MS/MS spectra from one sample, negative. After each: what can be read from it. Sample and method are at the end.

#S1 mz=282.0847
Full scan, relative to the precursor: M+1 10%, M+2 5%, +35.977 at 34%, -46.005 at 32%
61.9883  0.15 | 96.9598  0.01 | 107.0361  0.02
126.0304  0.01 | 133.0154  0.10 | 146.0458  0.01
150.0420  1.00 C5H4N5O- | 151.0265  0.03 | 151.0454  0.01
282.0844  0.36 C10H12N5O5- (precursor)
Result: The ion is C10H12N5O5-. Eluted at 0.9 min. Collision energy 30.

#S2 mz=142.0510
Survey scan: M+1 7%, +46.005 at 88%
58.0298  0.10 C2H4NO- (loss of C4H4O2) | 98.0612  0.16 C5H8NO- (loss of CO2) | 100.0404  1.00 C4H6NO2- (loss of C2H2O)
142.0506  0.15 C6H8NO3- (precursor)
Result: Likely formula C6H9NO3 ([M-H]-, ion C6H8NO3-). Eluted at 0.9 min. Collision energy 30.
Chance of each structure for C6H9NO3 [M-H]-: 1-acetylazetidine-2-carboxylic acid, CC(=O)N1CCC1C(=O)O 0.11; 1-acetamidocyclopropane-1-carboxylic acid, CC(=O)NC1(C(=O)O)CC1 0.06; 2-acetamidobut-2-enoic acid, CC=C(NC(C)=O)C(=O)O 0.04; something else 0.79

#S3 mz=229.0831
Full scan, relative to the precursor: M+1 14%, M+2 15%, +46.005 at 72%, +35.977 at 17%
68.8837  0.03 | 72.9930  0.03 | 73.0295  0.06 C3H5O2-
74.0245  0.03 | 82.0299  0.02 | 85.0295  0.03
96.9599  0.03 | 98.0245  0.04 | 99.0453  0.02
102.0558  0.03 | 108.0459  0.02 | 113.0359  0.02
114.0196  0.03 | 114.0560  1.00 C5H8NO2- | 115.0594  0.02
117.0193  0.20 C4H5O4- | 124.0405  0.03 | 125.0244  0.02
128.0352  0.07 C5H6NO3- | 136.9859  0.02 | 137.0611  0.02
139.0400  0.04 | 145.0621  0.04 | 145.0983  0.03
146.0460  0.03 | 154.9749  0.02 | 154.9964  0.02
155.0343  0.02 | 156.9991  0.03 | 168.0299  0.03
168.0667  0.03 | 185.0575  0.02 | 185.0934  0.02
187.1095  0.02 | 202.0572  0.03 | 212.0569  0.02
Result: Likely formula C9H14N2O5 ([M-H]-, ion C9H13N2O5-). Eluted at 0.9 min. Collision energy 30.
Chance of each structure for C9H14N2O5 [M-H]-: Aspartyl-proline, NC(CC(=O)O)C(=O)N1CCCC1C(=O)O 0.48; something else 0.52

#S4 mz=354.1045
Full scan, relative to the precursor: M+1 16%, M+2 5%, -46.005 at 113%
59.0139  0.06 C2H3O2- | 61.9883  0.09 | 71.0138  0.14 C3H3O2-
72.9931  0.09 C2HO3- | 73.0297  0.05 C3H5O2- | 78.9592  0.04
85.0295  0.11 C4H5O2- | 87.0088  0.12 C3H3O3- | 89.0244  0.22 C3H5O3-
99.0086  0.04 | 101.0239  0.07 C4H5O3- | 110.9853  0.13
111.0087  0.09 C5H3O3- | 112.0405  0.06 C5H6NO2- | 113.0245  0.09 C5H5O3-
114.0560  0.06 C5H8NO2- | 115.0038  0.20 C4H3O4- | 117.0193  0.11 C4H5O4-
127.0406  0.10 C6H7O3- | 128.0352  0.07 C5H6NO3- | 131.0359  0.04
131.0825  0.06 | 133.0143  0.93 C4H5O5- | 133.0506  1.00 C5H9O4-
135.0302  0.07 C4H7O5- | 138.0558  0.04 | 142.0501  0.05 C6H8NO3-
145.0507  0.15 C6H9O4- | 151.0266  0.04 | 173.0099  0.05 C6H5O6-
175.0612  0.10 C7H11O5- | 264.0527  0.04 | 265.0343  0.06 C12H9O7- (loss of H11NO4)
270.0826  0.04 | 310.8359  0.04 | 336.1645  0.04
Result: The ion is C12H20NO11-. Class: Organooxygen compounds. This ion alone may not settle the call. Eluted at 0.9 min. Collision energy 30.

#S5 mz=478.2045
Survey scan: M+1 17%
51.0445  0.02 | 96.0089  0.11 C4H2NO2- | 96.0455  0.03
96.9601  0.03 | 109.0168  0.07 | 114.0553  0.02
115.0037  0.02 | 124.0405  0.17 C6H6NO2- | 128.0354  0.05 C5H6NO3-
129.1034  0.12 C6H13N2O- | 133.0140  0.03 | 139.0875  0.02
153.1032  0.03 | 168.0303  1.00 C7H6NO4- | 183.1140  0.32 C9H15N2O2-
186.0411  0.04 | 213.1245  0.02 | 227.1046  0.06 C10H15N2O4-
237.1252  0.03 | 255.1355  0.09 C12H19N2O4- | 298.1413  0.12 C13H20N3O5-
299.1245  0.03 | 340.1519  0.03 | 358.1681  0.02
370.1617  0.22 C16H24N3O7- | 371.1650  0.03 | 388.1717  0.10 C16H26N3O8- (loss of C3H6O3)
389.1552  0.04 C16H25N2O9- (loss of C3H7NO2) | 460.1945  0.22 C19H30N3O10- (loss of H2O) | 478.2048  0.57 C19H32N3O11- (precursor)
Result: Likely formula C19H33N3O11 ([M-H]-, ion C19H32N3O11-). Eluted at 0.9 min. Collision energy 30.

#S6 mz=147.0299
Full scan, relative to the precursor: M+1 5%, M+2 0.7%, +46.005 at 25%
57.0345  0.14 C3H5O- (loss of C2H2O4) | 59.0138  0.06 C2H3O2- acetate or sugar cross-ring ion | 71.0139  0.01
72.9930  0.01 | 75.0087  0.03 | 85.0294  0.69 C4H5O2- (loss of CH2O3)
86.0327  0.02 | 87.0087  1.00 C3H3O3- (loss of C2H4O2) | 88.0121  0.01
89.0243  0.02 | 101.0243  0.07 C4H5O3- (loss of CH2O2) | 101.0607  0.03
103.0399  0.15 C4H7O3- (loss of CO2) | 103.0591  0.03 | 129.0193  0.32 C5H5O4- (loss of H2O)
147.0298  0.70 C5H7O5- (precursor)
Result: [M-H]-, C5H8O5, CC(O)(CC(=O)O)C(=O)O, Citramalic acid [level 2]. Eluted at 0.9 min. Collision energy 30.

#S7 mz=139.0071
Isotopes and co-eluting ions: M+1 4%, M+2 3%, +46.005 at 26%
79.9574  0.20 | 80.9651  0.06 HO3S- (loss of C3H6O) | 102.0129  0.04
132.1673  0.04 | 139.0070  1.00 C3H7O4S- (precursor)
Result: Likely formula C3H8O4S ([M-H]-, ion C3H7O4S-). Eluted at 0.9 min. Collision energy 30.
Chance of each structure for C3H8O4S [M-H]-: 3-hydroxypropane-1-sulfonic acid, O=S(=O)(O)CCCO 0.41; CC(O)CO[SH](=O)=O 0.17; 2,2-dihydroxy-1,3,2-dioxathiane, OS1(O)OCCCO1 0.05; something else 0.37

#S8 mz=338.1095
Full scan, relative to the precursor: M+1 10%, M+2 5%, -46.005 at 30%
59.0138  0.01 | 71.0136  0.02 | 73.0294  0.16 C3H5O2-
87.0087  0.01 | 88.0399  0.01 | 89.0243  0.01
97.0299  0.01 | 99.0086  0.02 | 110.0245  0.01
113.0243  0.01 | 115.0039  0.02 | 117.0192  1.00 C4H5O4-
133.0141  0.03 | 157.0135  0.01 | 158.0455  0.01
159.0298  0.01 | 159.0661  0.01 | 179.0560  0.02
191.0938  0.01 | 202.0729  0.02 | 219.1041  0.01
Result: Tentative composition C12H20NO10-. Eluted at 0.9 min. Collision energy 30.

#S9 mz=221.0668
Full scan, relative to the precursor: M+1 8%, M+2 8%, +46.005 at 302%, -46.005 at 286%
59.0138  0.14 C2H3O2- | 71.0138  0.15 C3H3O2- | 72.9930  0.12 C2HO3-
73.0294  0.11 C3H5O2- | 78.9858  0.12 | 80.9654  0.06
85.0295  0.40 C4H5O2- | 87.0087  0.40 C3H3O3- | 89.0243  0.11 C3H5O3-
95.0136  0.14 C5H3O2- | 99.0085  0.05 C4H3O3- | 101.0244  0.18 C4H5O3-
111.0450  0.06 C6H7O2- | 113.0245  0.11 C5H5O3- | 127.0409  0.05 C6H7O3- (loss of C2H6O4)
129.0194  0.17 C5H5O4- (loss of C3H8O3) | 131.0347  0.12 C5H7O4- (loss of C3H6O3) | 147.0298  0.34 C5H7O5- (loss of C3H6O2)
150.0564  0.06 | 160.0408  0.07 | 161.0312  0.04
161.0449  0.30 C6H9O5- (loss of C2H4O2) | 162.0193  0.07 | 205.2234  0.05
221.0667  1.00 C8H13O7- (precursor)
Result: The ion is C8H13O7-. Eluted at 0.9 min. Collision energy 30.

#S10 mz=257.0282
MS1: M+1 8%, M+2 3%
73.0295  0.16 C3H5O2- | 99.0085  0.02 | 117.0193  1.00 C4H5O4-
118.0226  0.02 | 128.0353  0.01 | 131.0202  0.02
139.0012  0.02 | 156.9993  0.10 C2H5O8- | 167.0468  0.01
209.0463  0.01 | 257.0292  0.04 C8H10NaO8- (precursor)
Result: Likely formula C8H12O8 ([M+Na-2H]-, ion C8H10NaO8-). This ion alone may not settle the call. Eluted at 0.9 min. Collision energy 30.

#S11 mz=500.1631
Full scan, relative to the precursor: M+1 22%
56.9017  0.01 | 70.0848  0.02 | 70.0882  0.02
73.0294  0.18 C3H5O2- | 99.0090  0.02 | 116.9283  0.02
117.0192  1.00 C4H5O4- | 118.0226  0.02 | 133.0145  0.01
227.1399  0.01 | 232.0808  0.01 | 288.0023  0.01
373.8781  0.01 | 387.2834  0.02 | 442.3616  0.01
481.0309  0.01
Result: The ion is C18H30NO15-. Eluted at 1.0 min. Collision energy 30.

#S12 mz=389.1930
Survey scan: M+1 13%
57.0346  0.03 | 59.0138  0.03 | 71.0139  0.03
73.0297  0.03 | 85.0295  0.32 C4H5O2- | 96.9600  0.03
101.0245  0.06 C4H5O3- | 112.0774  0.02 | 114.0559  0.39 C5H8NO2-
117.0194  0.04 C4H5O4- | 128.0348  0.03 | 129.0196  0.04
133.0143  0.05 C4H5O5- | 146.0461  0.03 | 147.0303  0.08 C5H7O5-
183.1142  0.05 C9H15N2O2- | 184.0986  0.08 C9H14NO3- | 191.0196  0.10 C6H7O7-
209.0306  0.05 C6H9O8- | 212.1298  0.04 | 226.0395  0.02
227.1063  0.11 | 227.1401  1.00 C11H19N2O3- | 228.1436  0.02
246.1919  0.02 | 249.2503  0.02 | 269.1512  0.02
272.1042  0.02 | 299.1247  0.04 C13H19N2O6- (loss of C4H10O2) | 299.1622  0.22
333.7820  0.01 | 371.1602  0.02 | 389.1937  0.59 C17H29N2O8- (precursor)
Result: Likely formula C17H30N2O8 ([M-H]-, ion C17H29N2O8-). Eluted at 1.0 min. Collision energy 30.
Chance of each structure for C17H30N2O8 [M-H]-: CC(C)CC(NCC(=O)C(O)C(O)C(O)CO)C(=O)N1CCCC1C(=O)O (in silico) 0.14; something else 0.86

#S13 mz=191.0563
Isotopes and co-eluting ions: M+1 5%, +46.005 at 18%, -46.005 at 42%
52.9669  0.03 | 57.0344  0.04 C3H5O- | 59.0138  0.04 C2H3O2-
71.0138  0.08 C3H3O2- | 72.9930  0.15 C2HO3- | 73.0295  0.09 C3H5O2-
85.0296  0.25 C4H5O2- | 87.0087  0.24 C3H3O3- | 87.9025  0.03
99.0086  0.21 C4H3O3- (loss of C3H8O3) | 101.0244  0.09 C4H5O3- (loss of C3H6O3) | 102.9487  0.36
111.0086  0.31 C5H3O3- (loss of C2H8O3) | 111.0453  0.10 C6H7O2- (loss of CH4O4) | 115.0036  0.05 C4H3O4- (loss of C3H8O2)
117.0192  0.53 C4H5O4- (loss of C3H6O2) | 120.1027  0.03 | 129.0194  0.11 C5H5O4- (loss of C2H6O2)
129.0557  0.05 C6H9O3- (loss of CH2O3) | 133.0142  0.10 C4H5O5- (loss of C3H6O) | 136.9166  0.03
139.0398  0.04 | 146.9390  0.11 | 173.0457  0.11 C7H9O5- (loss of H2O)
181.2000  0.03 | 191.0560  1.00 C7H11O6- (precursor)
Result: The ion is C7H11O6-. Eluted at 1.0 min. Collision energy 30.

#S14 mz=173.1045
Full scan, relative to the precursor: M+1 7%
59.0138  0.01 | 89.0241  0.06 | 102.0561  0.01
111.0451  0.04 | 116.0717  0.03 | 129.1033  0.06
130.0510  0.02 | 131.0824  1.00 C5H11N2O2- (loss of CH2N2) | 132.0857  0.02
155.0350  0.02 | 156.0780  0.04 | 173.1059  0.06 C6H13N4O2- (precursor)
Result: Likely formula C6H14N4O2 ([M-H]-, ion C6H13N4O2-). Class: Carboxylic acids and derivatives. Eluted at 1.1 min. Collision energy 30.
Chance of each structure for C6H14N4O2 [M-H]-: Arginine, NC(N)=NCCCC(N)C(=O)O 0.44; 3-amino-5-(diaminomethylideneamino)pentanoic acid, N=C(N)NCCC(N)CC(=O)O 0.04; 2-amino-4-[carbamimidoyl(methyl)amino]butanoic acid, CN(CCC(N)C(=O)O)C(=N)N 0.03; something else 0.49

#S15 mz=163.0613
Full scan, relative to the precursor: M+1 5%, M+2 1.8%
55.0188  0.01 | 57.0345  0.02 C3H5O- | 59.0139  0.04 C2H3O2-
69.0347  0.03 C4H5O- (loss of C2H6O4) | 71.0138  0.08 C3H3O2- (loss of C3H8O3) | 71.0503  0.01
72.9931  0.02 C2HO3- (loss of C4H10O2) | 73.0295  0.38 C3H5O2- (loss of C3H6O3) | 74.0329  0.01
75.0087  0.07 C2H3O3- (loss of C4H8O2) | 81.0346  0.03 C5H5O- (loss of CH6O4) | 83.0139  0.02 C4H3O2- (loss of C2H8O3)
83.0503  0.04 C5H7O- (loss of CH4O4) | 85.0294  0.03 C4H5O2- (loss of C2H6O3) | 87.0087  0.08 C3H3O3- (loss of C3H8O2)
87.0451  0.05 C4H7O2- (loss of C2H4O3) | 89.0244  0.11 C3H5O3- (loss of C3H6O2) | 99.0085  0.01
99.0451  0.09 C5H7O2- (loss of CH2O2 + H2O) | 101.0243  0.07 C4H5O3- (loss of C2H6O2) | 105.0192  0.04 C3H5O4- (loss of C3H6O)
109.0291  0.01 | 115.0398  0.02 C5H7O3- (loss of CH4O2) | 117.0556  0.21 C5H9O3- (loss of CH2O2)
119.0349  0.10 C4H7O4- (loss of C2H4O) | 121.0518  0.01 | 127.0400  0.01
133.0138  0.01 | 143.0349  0.01 | 145.0137  0.02
145.0506  0.24 C6H9O4- (loss of H2O) | 147.0318  0.01 | 147.0449  0.01
149.0341  0.01 | 161.0453  0.01 | 163.0612  1.00 C6H11O5- (precursor)
Result: The ion is C6H11O5-. Eluted at 1.3 min. Collision energy 30.

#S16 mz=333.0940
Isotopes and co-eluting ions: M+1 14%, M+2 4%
78.9591  0.02 | 88.9881  0.03 | 89.0244  1.00 C3H5O3-
90.0276  0.01 | 110.0247  0.04 | 111.0201  0.01
171.0778  0.01 | 197.0217  0.04 | 200.0565  0.03
215.0333  0.01 | 243.0623  0.18 C9H11N2O6- (loss of C3H6O3) | 244.9269  0.02
314.9318  0.03 | 333.0956  0.06 C12H17N2O9- (precursor)
Result: Tentative composition C12H17N2O9-. Eluted at 1.3 min. Collision energy 30.

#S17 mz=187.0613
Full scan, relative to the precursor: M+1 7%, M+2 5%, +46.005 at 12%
58.0297  0.03 | 59.0139  0.15 C2H3O2- | 71.0138  0.10 C3H3O2-
72.0218  0.04 | 72.9931  0.02 | 73.0406  0.04
85.0294  0.03 | 87.0086  0.03 | 87.0451  0.19 C4H7O2-
88.0404  0.05 | 89.0242  0.03 | 99.0087  1.00 C4H3O3- (loss of C4H8O2)
99.0448  0.03 | 100.0402  0.03 | 100.0769  0.08
101.0720  0.06 | 102.0560  0.29 | 113.0243  0.11 C5H5O3- (loss of C3H6O2)
116.0350  0.03 | 125.0243  0.03 | 125.0721  0.03
126.0559  0.04 | 127.0512  0.03 | 128.0353  0.39
129.0558  0.06 C6H9O3- (loss of C2H2O2) | 130.0873  0.11 | 142.0509  0.02
143.0541  0.03 | 143.1189  0.13 | 144.0301  0.03
144.0666  0.17 | 145.0508  0.03 | 146.0459  0.03
170.0459  0.11 | 172.0378  0.03 | 187.0594  0.28 C8H11O5- (precursor)
Result: The ion is C8H11O5-. Eluted at 1.3 min. Collision energy 30.

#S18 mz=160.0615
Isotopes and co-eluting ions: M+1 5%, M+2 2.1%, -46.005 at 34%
57.0345  0.06 C3H5O- | 58.0298  0.52 C2H4NO- | 59.0138  0.13 C2H3O2-
69.0345  0.10 C4H5O- (loss of C2H5NO3) | 70.0297  0.16 C3H4NO- (loss of C3H6O3) | 71.0139  0.20 C3H3O2- (loss of C3H7NO2)
71.0501  0.06 C4H7O- (loss of C2H3NO3) | 72.0454  0.05 C3H6NO- (loss of C3H4O3) | 72.9931  0.10 C2HO3- (loss of C4H9NO)
73.0295  0.18 C3H5O2- (loss of C3H5NO2) | 74.0248  1.00 C2H4NO2- (loss of C4H6O2) | 80.0734  0.04
84.0455  0.35 C4H6NO- (loss of C2H4O3) | 86.0247  0.12 C3H4NO2- (loss of C3H6O2) | 87.0087  0.63 C3H3O3- (loss of C3H7NO)
87.0453  0.10 C4H7O2- (loss of C2H3NO2) | 88.0404  0.88 C3H6NO2- (loss of C3H4O2) | 97.0294  0.05 C5H5O2- (loss of CH5NO2)
98.0248  0.35 C4H4NO2- (loss of C2H6O2) | 98.0611  0.19 C5H8NO- (loss of CH2O3) | 99.0451  0.24 C5H7O2- (loss of CH3NO2)
101.0247  0.05 C4H5O3- (loss of C2H5NO) | 114.0559  0.24 C5H8NO2- (loss of CH2O2) | 115.0403  0.09 C5H7O3- (loss of CH3NO)
116.0179  0.07 | 116.0355  0.49 C4H6NO3- (loss of C2H4O) | 116.0538  0.92
117.0561  0.13 | 118.0509  0.24 C4H8NO3- (loss of C2H2O) | 130.0507  0.39 C5H8NO3- (loss of CH2O)
142.0512  0.15 C6H8NO3- (loss of H2O) | 160.0612  0.77 C6H10NO4- (precursor)
Result: The ion is C6H10NO4-. Eluted at 1.3 min. Collision energy 30.

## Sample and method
Acquired on: Thermo Scientific Q Exactive Plus
Accession: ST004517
